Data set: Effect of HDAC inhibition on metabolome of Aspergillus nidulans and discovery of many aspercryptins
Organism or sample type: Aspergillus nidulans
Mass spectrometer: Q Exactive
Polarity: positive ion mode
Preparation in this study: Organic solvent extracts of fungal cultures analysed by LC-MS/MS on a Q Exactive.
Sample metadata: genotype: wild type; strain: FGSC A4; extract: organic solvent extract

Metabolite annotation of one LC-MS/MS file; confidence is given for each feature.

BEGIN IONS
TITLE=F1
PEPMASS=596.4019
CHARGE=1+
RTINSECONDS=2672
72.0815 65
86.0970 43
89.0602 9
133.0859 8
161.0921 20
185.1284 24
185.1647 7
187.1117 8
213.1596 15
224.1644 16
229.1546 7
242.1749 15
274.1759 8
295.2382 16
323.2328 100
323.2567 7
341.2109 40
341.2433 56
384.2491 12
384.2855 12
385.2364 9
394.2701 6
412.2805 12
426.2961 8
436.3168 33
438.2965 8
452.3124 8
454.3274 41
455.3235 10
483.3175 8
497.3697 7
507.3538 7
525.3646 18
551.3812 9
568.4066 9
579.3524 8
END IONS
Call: C30H54N5O7+; most likely C30H53N5O7 as [M+H]+. No structure assigned. Likely class: Peptidomimetics. Estimated probability 0.99.
Peak formulas, by exact mass: m/z 72.0815 C4H10N+; m/z 86.0970 C5H12N+; m/z 161.0921 C6H13N2O3+; m/z 185.1284 C9H17N2O2+; m/z 185.1647 C10H21N2O+; m/z 187.1117 C13H15O+; m/z 213.1596 C11H21N2O2+; m/z 224.1644 C13H22NO2+; m/z 229.1546 C11H21N2O3+; m/z 242.1749 C13H24NO3+; m/z 274.1759 C12H24N3O4+; m/z 295.2382 C17H31N2O2+; m/z 323.2328 C18H31N2O3+; m/z 341.2433 C18H33N2O4+; m/z 384.2491 C19H34N3O5+; m/z 384.2855 C20H38N3O4+; m/z 394.2701 C21H36N3O4+; m/z 412.2805 C21H38N3O5+; m/z 426.2961 C22H40N3O5+; m/z 436.3168 C24H42N3O4+; m/z 438.2965 C23H40N3O5+; m/z 452.3124 C24H42N3O5+; m/z 454.3274 C24H44N3O5+; m/z 455.3235 C23H43N4O5+; m/z 483.3175 C24H43N4O6+; m/z 497.3697 C26H49N4O5+; m/z 507.3538 C27H47N4O5+; m/z 525.3646 C27H49N4O6+; m/z 551.3812 C29H51N4O6+; m/z 568.4066 C29H54N5O6+

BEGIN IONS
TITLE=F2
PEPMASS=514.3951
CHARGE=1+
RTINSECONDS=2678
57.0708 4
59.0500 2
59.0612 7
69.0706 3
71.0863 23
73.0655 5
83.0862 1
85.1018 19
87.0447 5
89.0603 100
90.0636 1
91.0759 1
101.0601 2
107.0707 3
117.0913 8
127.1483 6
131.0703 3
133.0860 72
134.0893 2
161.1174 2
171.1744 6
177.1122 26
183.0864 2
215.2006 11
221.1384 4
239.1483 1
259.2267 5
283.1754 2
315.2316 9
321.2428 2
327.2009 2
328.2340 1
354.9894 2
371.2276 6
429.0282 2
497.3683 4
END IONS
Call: C25H56NO9+; most likely C25H52O9 as [M+NH4]+. No structure assigned. Likely class: Organooxygen compounds. Estimated probability 0.93.
Structure candidates for C25H52O9 [M+NH4]+, most likely first: CCCCCCCCCOCCOCCOCCOCCOCCOCCOCCOCCO, p=0.46; CC(C)CCCCCCOCCOCCOCCOCCOCCOCCOCCOCCO (in silico), p=0.03; other, p=0.51
Peak formulas, by exact mass: m/z 57.0708 C4H9+; m/z 71.0863 C5H11+; m/z 73.0655 C4H9O+; m/z 85.1018 C6H13+; m/z 87.0447 C4H7O2+; m/z 89.0603 C4H9O2+; m/z 117.0913 C6H13O2+; m/z 127.1483 C9H19+; m/z 133.0860 C6H13O3+; m/z 171.1744 C11H23O+; m/z 177.1122 C8H17O4+; m/z 215.2006 C13H27O2+; m/z 221.1384 C10H21O5+; m/z 259.2267 C15H31O3+; m/z 371.2276 C16H35O9+; m/z 497.3683 C25H53O9+

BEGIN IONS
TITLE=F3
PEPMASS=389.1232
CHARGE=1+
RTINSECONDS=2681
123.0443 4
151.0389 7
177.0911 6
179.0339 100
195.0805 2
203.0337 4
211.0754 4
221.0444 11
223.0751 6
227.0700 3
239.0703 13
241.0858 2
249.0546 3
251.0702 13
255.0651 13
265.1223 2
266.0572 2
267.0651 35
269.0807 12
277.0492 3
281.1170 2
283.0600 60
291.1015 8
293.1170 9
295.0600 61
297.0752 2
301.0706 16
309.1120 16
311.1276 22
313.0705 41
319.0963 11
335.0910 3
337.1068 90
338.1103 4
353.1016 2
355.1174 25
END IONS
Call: C20H21O8+; most likely C20H20O8 as [M+H]+. No structure assigned. Estimated probability 0.96.
Peak formulas, by exact mass: m/z 123.0443 C7H7O2+; m/z 151.0389 C8H7O3+; m/z 177.0911 C11H13O2+; m/z 179.0339 C9H7O4+; m/z 211.0754 C14H11O2+; m/z 221.0444 C11H9O5+; m/z 223.0751 C15H11O2+; m/z 239.0703 C15H11O3+; m/z 251.0702 C16H11O3+; m/z 255.0651 C15H11O4+; m/z 267.0651 C16H11O4+; m/z 269.0807 C16H13O4+; m/z 283.0600 C16H11O5+; m/z 291.1015 C19H15O3+; m/z 293.1170 C19H17O3+; m/z 295.0600 C17H11O5+; m/z 301.0706 C16H13O6+; m/z 309.1120 C19H17O4+; m/z 311.1276 C19H19O4+; m/z 313.0705 C17H13O6+

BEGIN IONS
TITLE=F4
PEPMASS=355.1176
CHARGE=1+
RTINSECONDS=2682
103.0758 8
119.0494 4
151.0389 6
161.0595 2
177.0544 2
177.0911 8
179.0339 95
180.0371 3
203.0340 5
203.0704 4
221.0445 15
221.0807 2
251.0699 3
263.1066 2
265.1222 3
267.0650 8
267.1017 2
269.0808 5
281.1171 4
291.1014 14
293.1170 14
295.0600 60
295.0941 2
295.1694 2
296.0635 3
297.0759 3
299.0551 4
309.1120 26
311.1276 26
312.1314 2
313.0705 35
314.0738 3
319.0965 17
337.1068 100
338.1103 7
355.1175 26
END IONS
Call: Composition C20H19O6+; not identified further. Estimated probability 1.00. Possibly an in-source product of F3.
Peak formulas, by exact mass: m/z 103.0758 C5H11O2+; m/z 151.0389 C8H7O3+; m/z 177.0911 C11H13O2+; m/z 179.0339 C9H7O4+; m/z 203.0340 C11H7O4+; m/z 221.0445 C11H9O5+; m/z 267.0650 C16H11O4+; m/z 269.0808 C16H13O4+; m/z 291.1014 C19H15O3+; m/z 293.1170 C19H17O3+; m/z 295.0600 C17H11O5+; m/z 299.0551 C16H11O6+; m/z 309.1120 C19H17O4+; m/z 311.1276 C19H19O4+; m/z 313.0705 C17H13O6+; m/z 319.0965 C20H15O4+; m/z 337.1068 C20H17O5+; m/z 355.1175 precursor

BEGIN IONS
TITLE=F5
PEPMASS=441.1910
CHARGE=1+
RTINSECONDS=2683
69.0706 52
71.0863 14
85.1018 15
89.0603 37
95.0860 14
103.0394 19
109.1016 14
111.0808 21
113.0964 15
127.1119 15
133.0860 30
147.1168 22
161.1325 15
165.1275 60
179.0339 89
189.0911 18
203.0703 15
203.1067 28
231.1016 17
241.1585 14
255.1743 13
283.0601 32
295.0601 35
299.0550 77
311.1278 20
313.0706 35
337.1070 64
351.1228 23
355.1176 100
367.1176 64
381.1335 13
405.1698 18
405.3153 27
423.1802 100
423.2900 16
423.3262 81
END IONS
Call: Composition C25H29O7+; not identified further. Estimated probability 0.99.
Peak formulas, by exact mass: m/z 69.0706 C5H9+; m/z 71.0863 C5H11+; m/z 85.1018 C6H13+; m/z 95.0860 C7H11+; m/z 103.0394 C4H7O3+; m/z 109.1016 C8H13+; m/z 111.0808 C7H11O+; m/z 113.0964 C7H13O+; m/z 127.1119 C8H15O+; m/z 147.1168 C11H15+; m/z 161.1325 C12H17+; m/z 165.1275 C11H17O+; m/z 179.0339 C9H7O4+; m/z 189.0911 C12H13O2+; m/z 203.0703 C12H11O3+; m/z 203.1067 C13H15O2+; m/z 231.1016 C14H15O3+; m/z 241.1585 C17H21O+; m/z 255.1743 C18H23O+; m/z 283.0601 C16H11O5+; m/z 295.0601 C17H11O5+; m/z 299.0550 C16H11O6+; m/z 311.1278 C19H19O4+; m/z 313.0706 C17H13O6+; m/z 337.1070 C20H17O5+; m/z 351.1228 C21H19O5+; m/z 355.1176 C20H19O6+; m/z 367.1176 C21H19O6+; m/z 381.1335 C22H21O6+; m/z 405.1698 C25H25O5+; m/z 423.1802 C25H27O6+

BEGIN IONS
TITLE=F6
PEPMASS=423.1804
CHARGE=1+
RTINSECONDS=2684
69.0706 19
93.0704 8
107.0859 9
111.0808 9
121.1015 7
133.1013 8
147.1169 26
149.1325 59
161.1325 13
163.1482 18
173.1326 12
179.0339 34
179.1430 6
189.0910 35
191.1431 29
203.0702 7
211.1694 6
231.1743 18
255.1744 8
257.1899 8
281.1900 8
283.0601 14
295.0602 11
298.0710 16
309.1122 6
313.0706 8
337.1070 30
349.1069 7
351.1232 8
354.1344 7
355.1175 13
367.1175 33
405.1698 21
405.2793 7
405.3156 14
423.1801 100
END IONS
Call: Ion formula probably C25H27O6+. Estimated probability 0.79. Co-elutes with F5, which gives this ion as a fragment: possibly formed in the source.
Peak formulas, by exact mass: m/z 69.0706 C5H9+; m/z 93.0704 C7H9+; m/z 107.0859 C8H11+; m/z 111.0808 C7H11O+; m/z 121.1015 C9H13+; m/z 133.1013 C10H13+; m/z 147.1169 C11H15+; m/z 149.1325 C11H17+; m/z 161.1325 C12H17+; m/z 163.1482 C12H19+; m/z 173.1326 C13H17+; m/z 179.0339 C9H7O4+; m/z 179.1430 C12H19O+; m/z 189.0910 C12H13O2+; m/z 191.1431 C13H19O+; m/z 203.0702 C12H11O3+; m/z 255.1744 C18H23O+; m/z 283.0601 C16H11O5+; m/z 295.0602 C17H11O5+; m/z 309.1122 C19H17O4+; m/z 313.0706 C17H13O6+; m/z 337.1070 C20H17O5+; m/z 349.1069 C21H17O5+; m/z 351.1232 C21H19O5+; m/z 355.1175 C20H19O6+; m/z 367.1175 C21H19O6+; m/z 405.1698 C25H25O5+; m/z 423.1801 precursor

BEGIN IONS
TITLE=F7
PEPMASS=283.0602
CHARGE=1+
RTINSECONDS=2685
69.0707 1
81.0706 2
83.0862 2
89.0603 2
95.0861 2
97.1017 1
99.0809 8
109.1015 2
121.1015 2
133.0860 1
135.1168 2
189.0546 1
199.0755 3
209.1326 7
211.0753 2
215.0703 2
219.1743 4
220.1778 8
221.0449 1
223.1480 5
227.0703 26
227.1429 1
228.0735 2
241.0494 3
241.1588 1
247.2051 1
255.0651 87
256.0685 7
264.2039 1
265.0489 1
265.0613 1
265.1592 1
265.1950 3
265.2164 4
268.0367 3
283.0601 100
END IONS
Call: Composition C16H11O5+; not identified further. Estimated probability 0.97. Possibly an in-source product of F5.
Peak formulas, by exact mass: m/z 227.0703 C14H11O3+; m/z 255.0651 C15H11O4+; m/z 283.0601 precursor

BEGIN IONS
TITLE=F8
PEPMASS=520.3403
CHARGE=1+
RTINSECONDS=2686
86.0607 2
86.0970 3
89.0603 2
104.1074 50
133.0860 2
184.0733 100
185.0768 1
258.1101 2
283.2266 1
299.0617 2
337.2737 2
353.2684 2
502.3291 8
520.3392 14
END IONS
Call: LPC 18:2, C26H50NO7P, [M+H]+; lysophosphatidylcholine by its class-specific fragments.
Peak formulas, by exact mass: m/z 104.1074 C5H14NO+; m/z 184.0733 C5H15NO4P+; m/z 502.3291 C26H49NO6P+; m/z 520.3392 precursor

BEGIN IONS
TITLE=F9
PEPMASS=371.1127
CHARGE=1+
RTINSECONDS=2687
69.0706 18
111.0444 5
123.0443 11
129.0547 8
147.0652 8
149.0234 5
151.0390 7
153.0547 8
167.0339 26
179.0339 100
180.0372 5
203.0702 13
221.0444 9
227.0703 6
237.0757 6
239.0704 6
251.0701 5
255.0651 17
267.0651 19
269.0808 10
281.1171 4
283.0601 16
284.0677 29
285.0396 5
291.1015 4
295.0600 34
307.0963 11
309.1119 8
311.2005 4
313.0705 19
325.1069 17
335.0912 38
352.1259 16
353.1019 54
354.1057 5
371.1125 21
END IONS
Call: Composition C20H19O7+; not identified further. Estimated probability 1.00.
Peak formulas, by exact mass: m/z 69.0706 C5H9+; m/z 111.0444 C6H7O2+; m/z 123.0443 C7H7O2+; m/z 129.0547 C6H9O3+; m/z 147.0652 C6H11O4+; m/z 149.0234 C8H5O3+; m/z 151.0390 C8H7O3+; m/z 153.0547 C8H9O3+; m/z 167.0339 C8H7O4+; m/z 179.0339 C9H7O4+; m/z 203.0702 C12H11O3+; m/z 221.0444 C11H9O5+; m/z 227.0703 C14H11O3+; m/z 237.0757 C12H13O5+; m/z 239.0704 C15H11O3+; m/z 251.0701 C16H11O3+; m/z 255.0651 C15H11O4+; m/z 267.0651 C16H11O4+; m/z 269.0808 C16H13O4+; m/z 281.1171 C18H17O3+; m/z 283.0601 C16H11O5+; m/z 284.0677 C16H12O5+•; m/z 285.0396 C15H9O6+; m/z 291.1015 C19H15O3+; m/z 295.0600 C17H11O5+; m/z 307.0963 C19H15O4+; m/z 309.1119 C19H17O4+; m/z 313.0705 C17H13O6+; m/z 325.1069 C19H17O5+; m/z 335.0912 C20H15O5+; m/z 353.1019 C20H17O6+; m/z 371.1125 precursor

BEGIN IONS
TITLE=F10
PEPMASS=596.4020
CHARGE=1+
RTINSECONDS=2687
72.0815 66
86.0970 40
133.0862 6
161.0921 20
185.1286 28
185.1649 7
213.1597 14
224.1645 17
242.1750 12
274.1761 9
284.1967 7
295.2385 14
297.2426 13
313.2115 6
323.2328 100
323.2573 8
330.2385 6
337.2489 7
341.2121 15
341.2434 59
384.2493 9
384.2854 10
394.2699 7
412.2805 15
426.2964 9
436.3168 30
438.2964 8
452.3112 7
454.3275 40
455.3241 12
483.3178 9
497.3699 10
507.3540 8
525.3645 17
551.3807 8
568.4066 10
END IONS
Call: C30H54N5O7+; most likely C30H53N5O7 as [M+H]+. No structure assigned. Likely class: Peptidomimetics. Estimated probability 1.00.
Peak formulas, by exact mass: m/z 72.0815 C4H10N+; m/z 86.0970 C5H12N+; m/z 161.0921 C6H13N2O3+; m/z 185.1286 C9H17N2O2+; m/z 185.1649 C10H21N2O+; m/z 213.1597 C11H21N2O2+; m/z 224.1645 C13H22NO2+; m/z 242.1750 C13H24NO3+; m/z 274.1761 C12H24N3O4+; m/z 284.1967 C14H26N3O3+; m/z 295.2385 C17H31N2O2+; m/z 297.2426 C18H33O3+; m/z 323.2328 C18H31N2O3+; m/z 330.2385 C16H32N3O4+; m/z 337.2489 C19H33N2O3+; m/z 341.2434 C18H33N2O4+; m/z 384.2493 C19H34N3O5+; m/z 384.2854 C20H38N3O4+; m/z 394.2699 C21H36N3O4+; m/z 412.2805 C21H38N3O5+; m/z 426.2964 C22H40N3O5+; m/z 436.3168 C24H42N3O4+; m/z 438.2964 C23H40N3O5+; m/z 454.3275 C24H44N3O5+; m/z 455.3241 C23H43N4O5+; m/z 483.3178 C24H43N4O6+; m/z 497.3699 C26H49N4O5+; m/z 507.3540 C27H47N4O5+; m/z 525.3645 C27H49N4O6+; m/z 551.3807 C29H51N4O6+; m/z 568.4066 C29H54N5O6+

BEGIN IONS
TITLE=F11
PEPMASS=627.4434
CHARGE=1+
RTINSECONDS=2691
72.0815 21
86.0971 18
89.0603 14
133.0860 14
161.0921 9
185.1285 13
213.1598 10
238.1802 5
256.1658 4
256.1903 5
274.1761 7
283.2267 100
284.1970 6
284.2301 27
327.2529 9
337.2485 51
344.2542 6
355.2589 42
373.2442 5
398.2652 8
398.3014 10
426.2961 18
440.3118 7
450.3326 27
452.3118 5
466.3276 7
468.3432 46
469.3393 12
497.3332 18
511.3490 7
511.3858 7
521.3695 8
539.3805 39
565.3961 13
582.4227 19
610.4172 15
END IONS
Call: C31H59N6O7+; most likely C31H55N5O7 as [M+NH4]+. No structure assigned. Likely class: Peptidomimetics. Estimated probability 0.99.
Peak formulas, by exact mass: m/z 72.0815 C4H10N+; m/z 86.0971 C5H12N+; m/z 161.0921 C6H13N2O3+; m/z 185.1285 C9H17N2O2+; m/z 213.1598 C11H21N2O2+; m/z 238.1802 C14H24NO2+; m/z 256.1658 C12H22N3O3+; m/z 274.1761 C12H24N3O4+; m/z 283.2267 C17H31O3+; m/z 284.1970 C14H26N3O3+; m/z 327.2529 C19H35O4+; m/z 337.2485 C19H33N2O3+; m/z 373.2442 C17H33N4O5+; m/z 398.2652 C20H36N3O5+; m/z 398.3014 C21H40N3O4+; m/z 469.3393 C24H45N4O5+; m/z 497.3332 C25H45N4O6+; m/z 511.3490 C26H47N4O6+; m/z 511.3858 C27H51N4O5+; m/z 539.3805 C28H51N4O6+; m/z 565.3961 C30H53N4O6+; m/z 582.4227 C30H56N5O6+; m/z 610.4172 C31H56N5O7+

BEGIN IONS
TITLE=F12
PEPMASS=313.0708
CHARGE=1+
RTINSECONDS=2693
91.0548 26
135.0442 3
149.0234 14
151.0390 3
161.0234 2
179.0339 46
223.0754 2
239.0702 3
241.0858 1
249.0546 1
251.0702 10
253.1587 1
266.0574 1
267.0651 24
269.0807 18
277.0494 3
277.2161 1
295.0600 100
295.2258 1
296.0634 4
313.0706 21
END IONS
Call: Composition C17H13O6+; not identified further. Estimated probability 1.00.
Peak formulas, by exact mass: m/z 91.0548 C7H7+; m/z 149.0234 C8H5O3+; m/z 179.0339 C9H7O4+; m/z 251.0702 C16H11O3+; m/z 267.0651 C16H11O4+; m/z 269.0807 C16H13O4+; m/z 295.0600 C17H11O5+; m/z 313.0706 precursor

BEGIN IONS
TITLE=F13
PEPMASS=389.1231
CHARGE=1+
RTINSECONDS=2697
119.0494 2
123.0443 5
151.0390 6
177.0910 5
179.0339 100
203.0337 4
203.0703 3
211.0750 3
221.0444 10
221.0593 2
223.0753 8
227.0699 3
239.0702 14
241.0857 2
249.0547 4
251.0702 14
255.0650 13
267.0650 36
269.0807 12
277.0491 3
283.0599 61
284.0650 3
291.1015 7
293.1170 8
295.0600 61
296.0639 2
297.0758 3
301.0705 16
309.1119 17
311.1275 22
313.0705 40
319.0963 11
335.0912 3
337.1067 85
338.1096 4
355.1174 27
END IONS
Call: C20H21O8+; most likely C20H20O8 as [M+H]+. No structure assigned. Estimated probability 0.96.
Peak formulas, by exact mass: m/z 123.0443 C7H7O2+; m/z 151.0390 C8H7O3+; m/z 177.0910 C11H13O2+; m/z 179.0339 C9H7O4+; m/z 221.0444 C11H9O5+; m/z 223.0753 C15H11O2+; m/z 239.0702 C15H11O3+; m/z 251.0702 C16H11O3+; m/z 255.0650 C15H11O4+; m/z 267.0650 C16H11O4+; m/z 269.0807 C16H13O4+; m/z 283.0599 C16H11O5+; m/z 291.1015 C19H15O3+; m/z 293.1170 C19H17O3+; m/z 295.0600 C17H11O5+; m/z 301.0705 C16H13O6+; m/z 309.1119 C19H17O4+; m/z 311.1275 C19H19O4+; m/z 313.0705 C17H13O6+

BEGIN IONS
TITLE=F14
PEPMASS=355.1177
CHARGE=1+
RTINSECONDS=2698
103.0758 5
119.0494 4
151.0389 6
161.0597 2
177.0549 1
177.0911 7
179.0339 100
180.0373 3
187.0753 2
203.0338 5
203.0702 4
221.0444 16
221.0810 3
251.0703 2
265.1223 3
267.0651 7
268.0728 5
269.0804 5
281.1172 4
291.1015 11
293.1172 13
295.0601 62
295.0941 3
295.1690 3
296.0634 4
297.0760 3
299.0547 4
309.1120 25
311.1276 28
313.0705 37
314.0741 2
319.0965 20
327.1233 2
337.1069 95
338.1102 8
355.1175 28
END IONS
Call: Composition C20H19O6+; not identified further. Estimated probability 1.00.
Peak formulas, by exact mass: m/z 103.0758 C5H11O2+; m/z 119.0494 C8H7O+; m/z 151.0389 C8H7O3+; m/z 177.0911 C11H13O2+; m/z 179.0339 C9H7O4+; m/z 203.0338 C11H7O4+; m/z 221.0444 C11H9O5+; m/z 267.0651 C16H11O4+; m/z 269.0804 C16H13O4+; m/z 281.1172 C18H17O3+; m/z 291.1015 C19H15O3+; m/z 293.1172 C19H17O3+; m/z 295.0601 C17H11O5+; m/z 299.0547 C16H11O6+; m/z 309.1120 C19H17O4+; m/z 311.1276 C19H19O4+; m/z 313.0705 C17H13O6+; m/z 319.0965 C20H15O4+; m/z 337.1069 C20H17O5+; m/z 355.1175 precursor

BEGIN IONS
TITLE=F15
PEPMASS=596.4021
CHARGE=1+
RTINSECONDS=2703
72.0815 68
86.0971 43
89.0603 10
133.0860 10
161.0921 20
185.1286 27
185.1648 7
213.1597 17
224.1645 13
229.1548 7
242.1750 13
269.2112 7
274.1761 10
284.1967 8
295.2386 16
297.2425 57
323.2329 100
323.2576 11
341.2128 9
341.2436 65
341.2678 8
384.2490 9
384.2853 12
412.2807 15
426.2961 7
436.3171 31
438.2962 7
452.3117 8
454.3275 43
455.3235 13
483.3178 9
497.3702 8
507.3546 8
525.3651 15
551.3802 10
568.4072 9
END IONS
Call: C30H54N5O7+; most likely C30H53N5O7 as [M+H]+. No structure assigned. Likely class: Peptidomimetics. Estimated probability 0.99.
Peak formulas, by exact mass: m/z 72.0815 C4H10N+; m/z 86.0971 C5H12N+; m/z 161.0921 C6H13N2O3+; m/z 185.1286 C9H17N2O2+; m/z 185.1648 C10H21N2O+; m/z 213.1597 C11H21N2O2+; m/z 224.1645 C13H22NO2+; m/z 229.1548 C11H21N2O3+; m/z 242.1750 C13H24NO3+; m/z 269.2112 C16H29O3+; m/z 274.1761 C12H24N3O4+; m/z 284.1967 C14H26N3O3+; m/z 295.2386 C17H31N2O2+; m/z 297.2425 C18H33O3+; m/z 323.2329 C18H31N2O3+; m/z 341.2436 C18H33N2O4+; m/z 384.2490 C19H34N3O5+; m/z 384.2853 C20H38N3O4+; m/z 412.2807 C21H38N3O5+; m/z 426.2961 C22H40N3O5+; m/z 436.3171 C24H42N3O4+; m/z 438.2962 C23H40N3O5+; m/z 452.3117 C24H42N3O5+; m/z 454.3275 C24H44N3O5+; m/z 455.3235 C23H43N4O5+; m/z 483.3178 C24H43N4O6+; m/z 497.3702 C26H49N4O5+; m/z 507.3546 C27H47N4O5+; m/z 525.3651 C27H49N4O6+; m/z 551.3802 C29H51N4O6+; m/z 568.4072 C29H54N5O6+

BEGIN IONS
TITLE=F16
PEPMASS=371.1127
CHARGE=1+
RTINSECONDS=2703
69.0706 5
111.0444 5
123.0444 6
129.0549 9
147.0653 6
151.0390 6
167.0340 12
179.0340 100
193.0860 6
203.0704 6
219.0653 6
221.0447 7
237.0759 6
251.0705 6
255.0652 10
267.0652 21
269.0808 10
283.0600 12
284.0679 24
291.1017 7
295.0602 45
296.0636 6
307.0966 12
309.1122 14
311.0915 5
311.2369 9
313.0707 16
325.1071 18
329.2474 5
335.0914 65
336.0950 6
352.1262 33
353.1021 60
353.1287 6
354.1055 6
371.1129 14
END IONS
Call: Composition C20H19O7+; not identified further. Estimated probability 1.00.
Peak formulas, by exact mass: m/z 69.0706 C5H9+; m/z 111.0444 C6H7O2+; m/z 123.0444 C7H7O2+; m/z 129.0549 C6H9O3+; m/z 147.0653 C6H11O4+; m/z 151.0390 C8H7O3+; m/z 167.0340 C8H7O4+; m/z 179.0340 C9H7O4+; m/z 193.0860 C11H13O3+; m/z 203.0704 C12H11O3+; m/z 219.0653 C12H11O4+; m/z 221.0447 C11H9O5+; m/z 237.0759 C12H13O5+; m/z 251.0705 C16H11O3+; m/z 255.0652 C15H11O4+; m/z 267.0652 C16H11O4+; m/z 269.0808 C16H13O4+; m/z 283.0600 C16H11O5+; m/z 284.0679 C16H12O5+•; m/z 291.1017 C19H15O3+; m/z 295.0602 C17H11O5+; m/z 307.0966 C19H15O4+; m/z 309.1122 C19H17O4+; m/z 311.0915 C18H15O5+; m/z 313.0707 C17H13O6+; m/z 325.1071 C19H17O5+; m/z 335.0914 C20H15O5+; m/z 353.1021 C20H17O6+; m/z 371.1129 precursor

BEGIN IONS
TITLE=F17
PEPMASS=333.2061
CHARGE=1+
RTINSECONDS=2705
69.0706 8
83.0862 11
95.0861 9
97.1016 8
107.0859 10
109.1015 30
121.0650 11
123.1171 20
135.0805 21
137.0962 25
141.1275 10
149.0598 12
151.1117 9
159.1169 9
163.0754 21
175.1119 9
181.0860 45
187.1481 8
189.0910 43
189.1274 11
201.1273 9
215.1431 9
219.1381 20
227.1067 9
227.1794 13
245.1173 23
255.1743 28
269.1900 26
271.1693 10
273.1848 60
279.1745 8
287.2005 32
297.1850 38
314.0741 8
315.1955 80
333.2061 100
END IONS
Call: Composition C20H29O4+; not identified further. Estimated probability 1.00.
Peak formulas, by exact mass: m/z 69.0706 C5H9+; m/z 83.0862 C6H11+; m/z 95.0861 C7H11+; m/z 97.1016 C7H13+; m/z 107.0859 C8H11+; m/z 109.1015 C8H13+; m/z 121.0650 C8H9O+; m/z 123.1171 C9H15+; m/z 135.0805 C9H11O+; m/z 137.0962 C9H13O+; m/z 141.1275 C9H17O+; m/z 149.0598 C9H9O2+; m/z 151.1117 C10H15O+; m/z 159.1169 C12H15+; m/z 163.0754 C10H11O2+; m/z 175.1119 C12H15O+; m/z 181.0860 C10H13O3+; m/z 187.1481 C14H19+; m/z 189.0910 C12H13O2+; m/z 189.1274 C13H17O+; m/z 201.1273 C14H17O+; m/z 215.1431 C15H19O+; m/z 219.1381 C14H19O2+; m/z 227.1794 C17H23+; m/z 245.1173 C15H17O3+; m/z 255.1743 C18H23O+; m/z 269.1900 C19H25O+; m/z 271.1693 C18H23O2+; m/z 273.1848 C18H25O2+; m/z 279.1745 C20H23O+; m/z 287.2005 C19H27O2+; m/z 297.1850 C20H25O2+; m/z 315.1955 C20H27O3+; m/z 333.2061 precursor

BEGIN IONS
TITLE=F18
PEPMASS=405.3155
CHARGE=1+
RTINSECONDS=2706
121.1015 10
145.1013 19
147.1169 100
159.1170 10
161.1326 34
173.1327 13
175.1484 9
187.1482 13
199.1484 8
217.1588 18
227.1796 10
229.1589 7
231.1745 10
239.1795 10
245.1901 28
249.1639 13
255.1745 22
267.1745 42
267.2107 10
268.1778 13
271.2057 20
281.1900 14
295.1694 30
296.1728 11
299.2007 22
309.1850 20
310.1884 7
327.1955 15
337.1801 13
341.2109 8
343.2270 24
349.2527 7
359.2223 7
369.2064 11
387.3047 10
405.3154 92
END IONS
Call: Ion formula probably C29H41O+. Estimated probability 0.65.
Peak formulas, by exact mass: m/z 121.1015 C9H13+; m/z 145.1013 C11H13+; m/z 147.1169 C11H15+; m/z 159.1170 C12H15+; m/z 161.1326 C12H17+; m/z 173.1327 C13H17+; m/z 175.1484 C13H19+; m/z 187.1482 C14H19+; m/z 199.1484 C15H19+; m/z 217.1588 C15H21O+; m/z 227.1796 C17H23+; m/z 229.1589 C16H21O+; m/z 231.1745 C16H23O+; m/z 239.1795 C18H23+; m/z 245.1901 C17H25O+; m/z 249.1639 C19H21+; m/z 255.1745 C18H23O+; m/z 267.1745 C19H23O+; m/z 267.2107 C20H27+; m/z 271.2057 C19H27O+; m/z 281.1900 C20H25O+; m/z 349.2527 C25H33O+; m/z 387.3047 C29H39+; m/z 405.3154 precursor
